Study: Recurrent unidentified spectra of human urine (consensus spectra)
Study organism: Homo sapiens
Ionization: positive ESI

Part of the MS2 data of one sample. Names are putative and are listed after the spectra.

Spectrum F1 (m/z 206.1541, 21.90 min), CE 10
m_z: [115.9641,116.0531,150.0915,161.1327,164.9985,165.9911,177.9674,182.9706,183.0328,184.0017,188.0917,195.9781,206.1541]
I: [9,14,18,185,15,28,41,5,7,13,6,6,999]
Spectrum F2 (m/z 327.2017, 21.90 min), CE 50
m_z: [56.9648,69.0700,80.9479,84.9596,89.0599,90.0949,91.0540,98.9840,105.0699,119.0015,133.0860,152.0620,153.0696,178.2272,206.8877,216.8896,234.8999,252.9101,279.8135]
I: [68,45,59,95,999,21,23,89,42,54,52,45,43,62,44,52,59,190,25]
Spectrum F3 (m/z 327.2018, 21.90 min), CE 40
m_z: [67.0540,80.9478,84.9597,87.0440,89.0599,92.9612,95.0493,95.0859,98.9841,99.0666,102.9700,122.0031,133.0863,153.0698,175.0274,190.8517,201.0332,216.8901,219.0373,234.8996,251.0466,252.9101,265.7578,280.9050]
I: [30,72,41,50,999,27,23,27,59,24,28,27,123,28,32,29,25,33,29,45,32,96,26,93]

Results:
F1 (206.1541): Composition C13H20NO+; not identified further.
Peaks:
  150.0915 C9H12NO+ (C4H8 lost)
  161.1327 C12H17+ (CH3NO lost)
  206.1541 C13H20NO+ (precursor)
F2 (327.2017): heptaethylene glycol, OCCOCCOCCOCCOCCOCCOCCO; C14H30O8, [M+H]+. No standard was run. Class: Organooxygen compounds.
Chance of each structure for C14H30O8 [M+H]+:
  0.94 heptaethylene glycol, OCCOCCOCCOCCOCCOCCOCCO
  0.06 something else
Peaks:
  69.0700 C5H9+
  89.0599 C4H9O2+ (piece *CCOCCO)
  105.0699 C8H9+
  133.0860 C6H13O3+ (piece *CCOCCOCCO)
  153.0696 C12H9+
F3 (327.2018): heptaethylene glycol, OCCOCCOCCOCCOCCOCCOCCO; C14H30O8, [M+H]+. No standard was run. Class: Organooxygen compounds.
Chance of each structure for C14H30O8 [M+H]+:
  0.96 heptaethylene glycol, OCCOCCOCCOCCOCCOCCOCCO
  0.04 something else
Peaks:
  87.0440 C4H7O2+
  89.0599 C4H9O2+ (piece *CCOCCO)
  133.0863 C6H13O3+ (piece *CCOCCOCCO)
